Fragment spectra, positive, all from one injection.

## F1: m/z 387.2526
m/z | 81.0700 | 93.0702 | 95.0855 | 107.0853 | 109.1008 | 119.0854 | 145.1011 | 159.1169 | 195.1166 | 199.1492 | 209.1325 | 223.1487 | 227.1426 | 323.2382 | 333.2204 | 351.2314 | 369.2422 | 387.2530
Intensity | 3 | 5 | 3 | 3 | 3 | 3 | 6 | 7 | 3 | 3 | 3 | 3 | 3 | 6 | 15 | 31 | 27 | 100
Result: Level 3: related to the [M+H]+ ion of 3a-7,12-diketo-cholanic-acid, CC(CCC(=O)O)C1CCC2C3C(=O)CC4CC(O)CCC4(C)C3CC(=O)C12C, with -H2O (-18.0106 Da). 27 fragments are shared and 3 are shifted. That gives C24H35O4+. The formula is firmer than the structure. RT 4.5 min.
Peak assignments: 387.2530 = C24H35O4+ (precursor); 369.2422 = C24H33O3+; 351.2314 = C24H31O2+; 333.2204 = C24H29O+; 323.2382 = C23H31O+; 227.1426 = C16H19O+; 223.1487 = C17H19+; 209.1325 = C16H17+; 195.1166 = C15H15+; 159.1169 = C12H15+; 145.1011 = C11H13+; 119.0854 = C9H11+; 109.1008 = C8H13+; 107.0853 = C8H11+; 95.0855 = C7H11+; 93.0702 = C7H9+

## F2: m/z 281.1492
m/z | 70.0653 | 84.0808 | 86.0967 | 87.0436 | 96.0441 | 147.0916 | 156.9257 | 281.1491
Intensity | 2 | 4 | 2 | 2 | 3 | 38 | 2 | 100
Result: Ion formula C14H21N2O4+; adduct and structure open. RT 2.2 min.
Peak assignments: 281.1491 = C14H21N2O4+ (precursor); 147.0916 = C9H11N2+; 96.0441 = C5H6NO+; 87.0436 = C4H7O2+; 86.0967 = C5H12N+; 84.0808 = C5H10N+; 70.0653 = C4H8N+

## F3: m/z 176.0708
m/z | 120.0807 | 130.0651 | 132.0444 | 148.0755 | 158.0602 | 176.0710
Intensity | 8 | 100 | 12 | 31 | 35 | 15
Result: C10H10NO2+; most likely C10H9NO2 as [M+H]+. No structure assigned. RT 2.2 min.
Peak assignments: 176.0710 = C10H10NO2+ (precursor); 158.0602 = C10H8NO+; 148.0755 = C9H10NO+; 132.0444 = C8H6NO+; 130.0651 = C9H8N+; 120.0807 = C8H10N+

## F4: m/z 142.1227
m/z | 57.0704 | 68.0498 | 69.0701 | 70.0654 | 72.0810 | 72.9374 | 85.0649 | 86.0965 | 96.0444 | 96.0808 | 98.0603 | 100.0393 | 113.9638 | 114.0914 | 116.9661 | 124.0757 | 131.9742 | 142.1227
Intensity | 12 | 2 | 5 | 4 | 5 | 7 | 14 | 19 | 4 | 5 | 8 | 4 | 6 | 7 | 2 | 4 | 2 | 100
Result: Ion formula C8H16NO+; adduct and structure open. RT 0.6 min.
Peak assignments: 142.1227 = C8H16NO+ (precursor); 114.0914 = C6H12NO+; 98.0603 = C5H8NO+; 96.0808 = C6H10N+; 86.0965 = C5H12N+; 85.0649 = C5H9O+; 72.0810 = C4H10N+; 70.0654 = C4H8N+; 69.0701 = C5H9+; 68.0498 = C4H6N+; 57.0704 = C4H9+

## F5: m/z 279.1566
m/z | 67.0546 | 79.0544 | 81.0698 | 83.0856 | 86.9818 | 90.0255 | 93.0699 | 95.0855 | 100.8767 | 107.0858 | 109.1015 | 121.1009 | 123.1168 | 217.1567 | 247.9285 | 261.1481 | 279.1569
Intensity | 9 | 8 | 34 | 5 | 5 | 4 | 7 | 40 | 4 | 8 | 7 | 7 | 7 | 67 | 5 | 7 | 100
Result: C14H24NaO4+; most likely C14H24O4 as [M+Na]+. No structure assigned. RT 4.0 min.
Peak assignments: 279.1569 = C14H24NaO4+ (precursor); 217.1567 = C13H22NaO+; 123.1168 = C9H15+; 121.1009 = C9H13+; 109.1015 = C8H13+; 107.0858 = C8H11+; 95.0855 = C7H11+; 93.0699 = C7H9+; 83.0856 = C6H11+; 81.0698 = C6H9+; 79.0544 = C6H7+; 67.0546 = C5H7+

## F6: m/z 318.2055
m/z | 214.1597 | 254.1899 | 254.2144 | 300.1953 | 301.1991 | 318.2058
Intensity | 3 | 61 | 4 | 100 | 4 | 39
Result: Ion formula C19H28NO3+; adduct and structure open. RT 3.3 min.
Peak assignments: 318.2058 = C19H28NO3+ (precursor); 300.1953 = C19H26NO2+; 254.1899 = C18H24N+

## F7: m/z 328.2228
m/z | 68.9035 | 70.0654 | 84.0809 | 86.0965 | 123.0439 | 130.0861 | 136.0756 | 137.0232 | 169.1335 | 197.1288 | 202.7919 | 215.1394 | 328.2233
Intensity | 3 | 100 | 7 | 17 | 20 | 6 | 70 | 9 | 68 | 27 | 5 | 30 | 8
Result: C16H30N3O4+; most likely C16H29N3O4 as [M+H]+. No structure assigned. RT 2.4 min.
Peak assignments: 328.2233 = C16H30N3O4+ (precursor); 215.1394 = C10H19N2O3+; 197.1288 = C10H17N2O2+; 169.1335 = C9H17N2O+; 137.0232 = C7H5O3+; 136.0756 = C8H10NO+; 130.0861 = C6H12NO2+; 123.0439 = C7H7O2+; 86.0965 = C5H12N+; 84.0809 = C5H10N+; 70.0654 = C4H8N+
Candidates for C16H29N3O4 [M+H]+, with the chance of each: Pro-Val-Ile, CCC(C)C(NC(=O)C(NC(=O)C1CCCN1)C(C)C)C(=O)O 0.08; Diprotin B, CC(C)CC(NC(=O)C1CCCN1C(=O)C(N)C(C)C)C(=O)O 0.05; not listed 0.87

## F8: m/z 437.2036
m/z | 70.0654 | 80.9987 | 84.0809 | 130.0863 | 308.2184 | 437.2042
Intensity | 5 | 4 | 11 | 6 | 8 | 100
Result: C23H30N2NaO5+; most likely C23H30N2O5 as [M+Na]+. No structure assigned. Likely class: Phenols. Another ion of the same compound would help confirm this. RT 3.3 min.
Peak assignments: 437.2042 = C23H30N2NaO5+ (precursor); 130.0863 = C6H12NO2+; 84.0809 = C5H10N+; 70.0654 = C4H8N+

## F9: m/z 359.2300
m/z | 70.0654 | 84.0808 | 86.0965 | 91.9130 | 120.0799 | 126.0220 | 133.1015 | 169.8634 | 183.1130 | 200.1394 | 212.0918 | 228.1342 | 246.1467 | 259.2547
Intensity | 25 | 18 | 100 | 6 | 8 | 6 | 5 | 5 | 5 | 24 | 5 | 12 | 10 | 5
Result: C16H31N4O5+; most likely C16H30N4O5 as [M+H]+. No structure assigned. RT 2.6 min.
Peak assignments: 228.1342 = C10H18N3O3+; 212.0918 = C10H14NO4+; 200.1394 = C9H18N3O2+; 183.1130 = C9H15N2O2+; 133.1015 = C10H13+; 120.0799 = C8H10N+; 86.0965 = C5H12N+; 84.0808 = C5H10N+; 70.0654 = C4H8N+

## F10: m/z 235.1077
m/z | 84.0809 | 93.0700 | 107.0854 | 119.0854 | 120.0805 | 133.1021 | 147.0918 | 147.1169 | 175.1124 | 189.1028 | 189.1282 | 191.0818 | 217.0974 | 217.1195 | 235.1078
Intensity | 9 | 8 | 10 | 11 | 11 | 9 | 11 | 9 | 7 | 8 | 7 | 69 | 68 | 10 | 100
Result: C12H15N2O3+; most likely C12H14N2O3 as [M+H]+. No structure assigned. RT 2.9 min.
Peak assignments: 235.1078 = C12H15N2O3+ (precursor); 217.0974 = C12H13N2O2+; 191.0818 = C10H11N2O2+; 189.1028 = C11H13N2O+; 147.1169 = C11H15+; 147.0918 = C9H11N2+; 133.1021 = C10H13+; 120.0805 = C8H10N+; 119.0854 = C9H11+; 107.0854 = C8H11+; 93.0700 = C7H9+; 84.0809 = C5H10N+
Candidates for C12H14N2O3 [M+H]+, with the chance of each: 4-(2-hydroxyethyl)-6,7-dimethyl-1H-quinoxaline-2,3-dione, Cc1cc2[nH]c(=O)c(=O)n(CCO)c2cc1C 0.29; not listed 0.71

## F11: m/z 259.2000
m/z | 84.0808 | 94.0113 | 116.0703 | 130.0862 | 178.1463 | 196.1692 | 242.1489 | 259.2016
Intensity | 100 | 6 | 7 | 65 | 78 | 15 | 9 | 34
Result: C13H27N2O3+; most likely C13H26N2O3 as [M+H]+. No structure assigned. RT 0.8 min.
Peak assignments: 259.2016 = C13H27N2O3+ (precursor); 196.1692 = C12H22NO+; 178.1463 = C11H18N2+•; 130.0862 = C6H12NO2+; 116.0703 = C5H10NO2+; 84.0808 = C5H10N+

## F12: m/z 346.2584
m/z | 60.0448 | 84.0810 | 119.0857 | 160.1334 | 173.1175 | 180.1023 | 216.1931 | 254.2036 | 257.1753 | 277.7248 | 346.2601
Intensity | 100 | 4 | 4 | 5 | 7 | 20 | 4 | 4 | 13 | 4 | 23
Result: The ion is best explained as C18H36NO5+. RT 3.8 min.
Peak assignments: 346.2601 = C18H36NO5+ (precursor); 257.1753 = C14H25O4+; 180.1023 = C10H14NO2+; 173.1175 = C9H17O3+; 160.1334 = C8H18NO2+; 119.0857 = C9H11+; 84.0810 = C5H10N+; 60.0448 = C2H6NO+

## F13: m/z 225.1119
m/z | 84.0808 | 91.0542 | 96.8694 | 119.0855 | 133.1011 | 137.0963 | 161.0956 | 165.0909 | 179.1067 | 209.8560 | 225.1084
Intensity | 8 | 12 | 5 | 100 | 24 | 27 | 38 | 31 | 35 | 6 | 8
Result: Ion formula C12H17O4+; adduct and structure open. RT 2.7 min.
Peak assignments: 179.1067 = C11H15O2+; 165.0909 = C10H13O2+; 161.0956 = C11H13O+; 137.0963 = C9H13O+; 133.1011 = C10H13+; 119.0855 = C9H11+; 91.0542 = C7H7+

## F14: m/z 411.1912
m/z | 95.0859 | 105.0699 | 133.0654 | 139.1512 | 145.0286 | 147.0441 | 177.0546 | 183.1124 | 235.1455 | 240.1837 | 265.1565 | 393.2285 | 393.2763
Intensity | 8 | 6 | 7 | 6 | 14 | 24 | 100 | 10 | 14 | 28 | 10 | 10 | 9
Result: C23H27N2O5+; most likely C23H26N2O5 as [M+H]+. No structure assigned. RT 3.6 min.
Peak assignments: 183.1124 = C9H15N2O2+; 177.0546 = C10H9O3+; 147.0441 = C9H7O2+; 145.0286 = C9H5O2+; 133.0654 = C9H9O+; 105.0699 = C8H9+; 95.0859 = C7H11+
Candidates for C23H26N2O5 [M+H]+, with the chance of each: COc1cc(C=CC(=O)NCCCCNC(=O)C=Cc2ccc(O)cc2)ccc1O 0.44; Coumaroyl feruloylputrescine, COc1cc(C=CC(=O)N(CCCCN)C(=O)C=Cc2ccc(O)cc2)ccc1O 0.04; not listed 0.52

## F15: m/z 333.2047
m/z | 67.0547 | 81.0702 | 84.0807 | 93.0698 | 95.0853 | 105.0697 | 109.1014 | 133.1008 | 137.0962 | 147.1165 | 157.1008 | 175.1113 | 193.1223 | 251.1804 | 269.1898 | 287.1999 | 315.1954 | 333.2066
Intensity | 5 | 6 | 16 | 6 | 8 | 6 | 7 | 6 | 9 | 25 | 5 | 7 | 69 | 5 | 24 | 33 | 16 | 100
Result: Formula only (level 4): ion C20H29O4+; adduct uncertain. RT 3.2 min.
Peak assignments: 333.2066 = C20H29O4+ (precursor); 315.1954 = C20H27O3+; 287.1999 = C19H27O2+; 269.1898 = C19H25O+; 251.1804 = C19H23+; 193.1223 = C12H17O2+; 175.1113 = C12H15O+; 157.1008 = C12H13+; 147.1165 = C11H15+; 137.0962 = C9H13O+; 133.1008 = C10H13+; 109.1014 = C8H13+; 105.0697 = C8H9+; 95.0853 = C7H11+; 93.0698 = C7H9+; 81.0702 = C6H9+; 67.0547 = C5H7+

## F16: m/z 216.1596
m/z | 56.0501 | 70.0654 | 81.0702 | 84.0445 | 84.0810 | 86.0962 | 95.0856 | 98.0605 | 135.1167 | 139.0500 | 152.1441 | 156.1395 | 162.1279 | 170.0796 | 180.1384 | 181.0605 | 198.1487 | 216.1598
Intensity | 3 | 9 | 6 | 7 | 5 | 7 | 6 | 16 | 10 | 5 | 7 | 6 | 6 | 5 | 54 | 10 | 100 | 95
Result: C11H22NO3+; most likely C11H21NO3 as [M+H]+. No structure assigned. RT 2.1 min.
Peak assignments: 216.1598 = C11H22NO3+ (precursor); 198.1487 = C11H20NO2+; 180.1384 = C11H18NO+; 162.1279 = C11H16N+; 152.1441 = C10H18N+; 135.1167 = C10H15+; 98.0605 = C5H8NO+; 95.0856 = C7H11+; 86.0962 = C5H12N+; 84.0810 = C5H10N+; 84.0445 = C4H6NO+; 81.0702 = C6H9+; 70.0654 = C4H8N+

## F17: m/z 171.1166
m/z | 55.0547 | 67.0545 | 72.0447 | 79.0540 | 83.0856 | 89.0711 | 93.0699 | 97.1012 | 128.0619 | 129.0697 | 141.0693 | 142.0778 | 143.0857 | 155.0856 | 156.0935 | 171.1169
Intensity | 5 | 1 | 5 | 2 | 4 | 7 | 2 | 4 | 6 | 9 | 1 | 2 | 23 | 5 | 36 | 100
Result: Ion formula C13H15+; adduct and structure open. RT 3.5 min.
Peak assignments: 171.1169 = C13H15+ (precursor); 156.0935 = C12H12+•; 155.0856 = C12H11+; 143.0857 = C11H11+; 129.0697 = C10H9+; 128.0619 = C10H8+•; 93.0699 = C7H9+; 83.0856 = C6H11+; 79.0540 = C6H7+; 67.0545 = C5H7+; 55.0547 = C4H7+

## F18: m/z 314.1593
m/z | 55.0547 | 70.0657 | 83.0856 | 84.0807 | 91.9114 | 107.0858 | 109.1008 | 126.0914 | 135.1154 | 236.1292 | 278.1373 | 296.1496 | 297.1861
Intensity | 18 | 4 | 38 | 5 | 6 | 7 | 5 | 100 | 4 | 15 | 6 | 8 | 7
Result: Ion formula C15H24NO6+; adduct and structure open. RT 3.3 min.
Peak assignments: 296.1496 = C15H22NO5+; 236.1292 = C13H18NO3+; 126.0914 = C7H12NO+; 109.1008 = C8H13+; 107.0858 = C8H11+; 84.0807 = C5H10N+; 83.0856 = C6H11+; 70.0657 = C4H8N+; 55.0547 = C4H7+

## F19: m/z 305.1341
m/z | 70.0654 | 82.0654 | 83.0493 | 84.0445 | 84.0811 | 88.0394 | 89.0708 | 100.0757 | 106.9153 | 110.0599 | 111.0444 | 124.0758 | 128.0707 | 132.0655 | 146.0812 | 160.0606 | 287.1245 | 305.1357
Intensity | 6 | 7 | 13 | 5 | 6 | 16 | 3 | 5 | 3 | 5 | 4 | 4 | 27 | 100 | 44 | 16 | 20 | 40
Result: C12H21N2O7+; most likely C12H20N2O7 as [M+H]+. No structure assigned. RT 2.5 min.
Peak assignments: 305.1357 = C12H21N2O7+ (precursor); 287.1245 = C12H19N2O6+; 160.0606 = C6H10NO4+; 146.0812 = C6H12NO3+; 132.0655 = C5H10NO3+; 128.0707 = C6H10NO2+; 110.0599 = C6H8NO+; 100.0757 = C5H10NO+; 88.0394 = C3H6NO2+; 84.0811 = C5H10N+; 84.0445 = C4H6NO+; 83.0493 = C5H7O+; 82.0654 = C5H8N+; 70.0654 = C4H8N+

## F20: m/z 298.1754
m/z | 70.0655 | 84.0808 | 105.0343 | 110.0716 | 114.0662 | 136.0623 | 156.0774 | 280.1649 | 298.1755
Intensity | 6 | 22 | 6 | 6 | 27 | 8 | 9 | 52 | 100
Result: Ion formula C14H24N3O4+; adduct and structure open. RT 2.1 min.
Peak assignments: 298.1755 = C14H24N3O4+ (precursor); 280.1649 = C14H22N3O3+; 156.0774 = C6H10N3O2+; 136.0623 = C7H8N2O+•; 114.0662 = C4H8N3O+; 110.0716 = C5H8N3+; 105.0343 = C7H5O+; 84.0808 = C5H10N+; 70.0655 = C4H8N+

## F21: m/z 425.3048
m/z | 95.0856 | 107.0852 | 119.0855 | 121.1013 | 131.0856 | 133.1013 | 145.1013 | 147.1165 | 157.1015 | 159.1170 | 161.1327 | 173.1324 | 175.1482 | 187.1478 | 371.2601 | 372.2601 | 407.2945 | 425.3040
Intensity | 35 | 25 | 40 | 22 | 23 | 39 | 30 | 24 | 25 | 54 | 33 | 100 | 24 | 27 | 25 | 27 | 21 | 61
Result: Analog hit: enoxolone | CC1(C(=O)O)CCC2(C)CCC3(C)C(=CC(=O)C4C5(C)CCC(O)C(C)(C)C5CCC43C)C2C1 | [M+H-H2O]+ | delta -28.0313 | -C2H4. 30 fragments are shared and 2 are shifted. Ion formula C28H41O3+. The formula is firmer than the structure. RT 4.2 min.
Peak assignments: 425.3040 = C28H41O3+ (precursor); 407.2945 = C28H39O2+; 187.1478 = C14H19+; 175.1482 = C13H19+; 173.1324 = C13H17+; 161.1327 = C12H17+; 159.1170 = C12H15+; 157.1015 = C12H13+; 147.1165 = C11H15+; 145.1013 = C11H13+; 133.1013 = C10H13+; 131.0856 = C10H11+; 121.1013 = C9H13+; 119.0855 = C9H11+; 107.0852 = C8H11+; 95.0856 = C7H11+

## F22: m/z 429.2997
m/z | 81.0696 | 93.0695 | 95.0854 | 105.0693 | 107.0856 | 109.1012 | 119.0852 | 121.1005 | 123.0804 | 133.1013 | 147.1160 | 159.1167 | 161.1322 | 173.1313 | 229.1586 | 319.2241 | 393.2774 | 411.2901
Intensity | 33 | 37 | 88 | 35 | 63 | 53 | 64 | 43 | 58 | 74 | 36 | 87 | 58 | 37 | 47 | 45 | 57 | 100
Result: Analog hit: 3-Dehydrocholic acid | CC(CCC(=O)O)C1CCC2C3C(O)CC4CC(=O)CCC4(C)C3CC(O)C12C | [M+H-2H2O]+ | delta +58.0419 | +C3H6O. 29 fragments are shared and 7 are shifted. Ion formula C27H41O4+. The link is tentative. RT 4.2 min.
Peak assignments: 411.2901 = C27H39O3+; 393.2774 = C27H37O2+; 229.1586 = C16H21O+; 161.1322 = C12H17+; 159.1167 = C12H15+; 147.1160 = C11H15+; 133.1013 = C10H13+; 123.0804 = C8H11O+; 121.1005 = C9H13+; 119.0852 = C9H11+; 109.1012 = C8H13+; 107.0856 = C8H11+; 105.0693 = C8H9+; 95.0854 = C7H11+

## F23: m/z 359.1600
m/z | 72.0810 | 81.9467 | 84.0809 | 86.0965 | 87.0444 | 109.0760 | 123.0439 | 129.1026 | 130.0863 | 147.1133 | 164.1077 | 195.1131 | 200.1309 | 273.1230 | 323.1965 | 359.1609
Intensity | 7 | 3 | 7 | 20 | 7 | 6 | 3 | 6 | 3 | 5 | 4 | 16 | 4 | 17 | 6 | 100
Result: Best formula C19H22N2O5 as [M+H]+; not identified further. RT 2.3 min.
Peak assignments: 359.1609 = C19H23N2O5+ (precursor); 273.1230 = C15H17N2O3+; 200.1309 = C13H16N2+•; 195.1131 = C10H15N2O2+; 164.1077 = C10H14NO+; 147.1133 = C6H15N2O2+; 130.0863 = C6H12NO2+; 129.1026 = C6H13N2O+; 123.0439 = C7H7O2+; 109.0760 = C6H9N2+; 87.0444 = C4H7O2+; 86.0965 = C5H12N+; 84.0809 = C5H10N+; 72.0810 = C4H10N+

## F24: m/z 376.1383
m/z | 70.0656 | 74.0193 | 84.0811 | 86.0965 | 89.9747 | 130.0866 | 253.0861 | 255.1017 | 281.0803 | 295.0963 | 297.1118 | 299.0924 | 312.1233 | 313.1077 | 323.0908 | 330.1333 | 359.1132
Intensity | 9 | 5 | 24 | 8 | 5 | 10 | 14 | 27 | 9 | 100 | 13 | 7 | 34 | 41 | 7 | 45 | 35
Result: Ion formula C19H22NO7+; adduct and structure open. RT 2.4 min.
Peak assignments: 359.1132 = C19H19O7+; 330.1333 = C18H20NO5+; 323.0908 = C19H15O5+; 313.1077 = C18H17O5+; 312.1233 = C18H18NO4+; 299.0924 = C17H15O5+; 297.1118 = C18H17O4+; 295.0963 = C18H15O4+; 281.0803 = C17H13O4+; 255.1017 = C16H15O3+; 253.0861 = C16H13O3+; 130.0866 = C6H12NO2+; 86.0965 = C5H12N+; 84.0811 = C5H10N+; 70.0656 = C4H8N+

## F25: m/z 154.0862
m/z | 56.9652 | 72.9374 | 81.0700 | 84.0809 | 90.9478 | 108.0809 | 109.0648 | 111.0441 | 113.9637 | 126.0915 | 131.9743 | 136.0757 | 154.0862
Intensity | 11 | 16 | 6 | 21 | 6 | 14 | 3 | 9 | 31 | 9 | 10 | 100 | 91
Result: Ion formula C8H12NO2+; adduct and structure open. RT 0.6 min.
Peak assignments: 154.0862 = C8H12NO2+ (precursor); 136.0757 = C8H10NO+; 126.0915 = C7H12NO+; 111.0441 = C6H7O2+; 108.0809 = C7H10N+; 84.0809 = C5H10N+; 81.0700 = C6H9+

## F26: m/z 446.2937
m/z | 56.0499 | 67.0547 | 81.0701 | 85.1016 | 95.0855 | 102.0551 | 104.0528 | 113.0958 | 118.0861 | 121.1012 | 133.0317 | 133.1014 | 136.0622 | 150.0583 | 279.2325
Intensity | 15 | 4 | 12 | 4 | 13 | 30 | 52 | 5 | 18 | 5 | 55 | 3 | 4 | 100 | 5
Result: C23H44NO5S+; most likely C23H43NO5S as [M+H]+. No structure assigned. RT 3.9 min.
Peak assignments: 279.2325 = C18H31O2+; 150.0583 = C5H12NO2S+; 133.0317 = C5H9O2S+; 121.1012 = C9H13+; 118.0861 = C5H12NO2+; 113.0958 = C7H13O+; 104.0528 = C4H10NS+; 102.0551 = C4H8NO2+; 95.0855 = C7H11+; 81.0701 = C6H9+; 67.0547 = C5H7+; 56.0499 = C3H6N+

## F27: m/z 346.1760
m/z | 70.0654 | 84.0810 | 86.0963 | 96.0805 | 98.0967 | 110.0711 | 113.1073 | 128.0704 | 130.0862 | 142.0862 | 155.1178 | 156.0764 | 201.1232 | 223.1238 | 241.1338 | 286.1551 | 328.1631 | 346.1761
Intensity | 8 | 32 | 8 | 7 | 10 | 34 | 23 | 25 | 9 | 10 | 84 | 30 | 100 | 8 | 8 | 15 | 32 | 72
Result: Tentative composition C18H24N3O4+. RT 2.3 min.
Peak assignments: 346.1761 = C18H24N3O4+ (precursor); 286.1551 = C16H20N3O2+; 241.1338 = C15H17N2O+; 223.1238 = C15H15N2+; 201.1232 = C9H17N2O3+; 156.0764 = C6H10N3O2+; 155.1178 = C8H15N2O+; 142.0862 = C7H12NO2+; 130.0862 = C6H12NO2+; 128.0704 = C6H10NO2+; 113.1073 = C6H13N2+; 110.0711 = C5H8N3+; 98.0967 = C6H12N+; 96.0805 = C6H10N+; 86.0963 = C5H12N+; 84.0810 = C5H10N+; 70.0654 = C4H8N+
Candidates for C18H23N3O4 [M+H]+, with the chance of each: CC(=O)NC(CCCCNCC(=O)c1c[nH]c2ccccc12)C(=O)O (in silico) 0.16; not listed 0.84

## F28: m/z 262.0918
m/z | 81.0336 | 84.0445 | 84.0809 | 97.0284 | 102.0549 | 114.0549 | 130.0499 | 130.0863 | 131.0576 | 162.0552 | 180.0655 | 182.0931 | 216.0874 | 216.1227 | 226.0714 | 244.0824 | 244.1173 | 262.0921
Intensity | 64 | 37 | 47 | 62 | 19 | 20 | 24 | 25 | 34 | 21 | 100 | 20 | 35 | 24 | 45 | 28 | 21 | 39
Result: Ion formula C10H16NO7+; adduct and structure open. RT 0.3 min.
Peak assignments: 262.0921 = C10H16NO7+ (precursor); 244.0824 = C10H14NO6+; 226.0714 = C10H12NO5+; 216.0874 = C9H14NO5+; 180.0655 = C9H10NO3+; 162.0552 = C9H8NO2+; 130.0863 = C6H12NO2+; 130.0499 = C5H8NO3+; 114.0549 = C5H8NO2+; 102.0549 = C4H8NO2+; 97.0284 = C5H5O2+; 84.0809 = C5H10N+; 84.0445 = C4H6NO+; 81.0336 = C5H5O+

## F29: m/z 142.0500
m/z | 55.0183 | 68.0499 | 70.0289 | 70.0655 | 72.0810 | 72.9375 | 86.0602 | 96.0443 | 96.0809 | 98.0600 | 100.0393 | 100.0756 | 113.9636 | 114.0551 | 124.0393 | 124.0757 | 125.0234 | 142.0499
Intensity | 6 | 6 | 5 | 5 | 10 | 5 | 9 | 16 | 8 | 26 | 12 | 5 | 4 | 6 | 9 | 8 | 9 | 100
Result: Ion formula C6H8NO3+; adduct and structure open. RT 0.5 min.
Peak assignments: 142.0499 = C6H8NO3+ (precursor); 125.0234 = C6H5O3+; 124.0393 = C6H6NO2+; 114.0551 = C5H8NO2+; 100.0393 = C4H6NO2+; 98.0600 = C5H8NO+; 96.0443 = C5H6NO+; 86.0602 = C4H8NO+; 70.0655 = C4H8N+; 70.0289 = C3H4NO+; 68.0499 = C4H6N+; 55.0183 = C3H3O+

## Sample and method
Organism or sample type: Mus musculus
Acquired on: Q Exactive
Study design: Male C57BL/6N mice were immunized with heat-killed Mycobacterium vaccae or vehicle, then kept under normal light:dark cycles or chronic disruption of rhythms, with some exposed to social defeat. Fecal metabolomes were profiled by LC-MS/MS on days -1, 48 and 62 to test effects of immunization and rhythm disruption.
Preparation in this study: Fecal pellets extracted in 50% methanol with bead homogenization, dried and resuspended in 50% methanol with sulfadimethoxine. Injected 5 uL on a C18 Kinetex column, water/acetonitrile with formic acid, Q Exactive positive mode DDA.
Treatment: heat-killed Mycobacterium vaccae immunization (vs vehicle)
Time: day -1
Strain: C57BL/6N
Social defeat: SD
Material: feces
Setting: chronic disruption of rhythms
Method: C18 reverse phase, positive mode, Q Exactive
Latitude and longitude as deposited: 40.10 N, 107.25 W
Study: ONR Primary - Stool
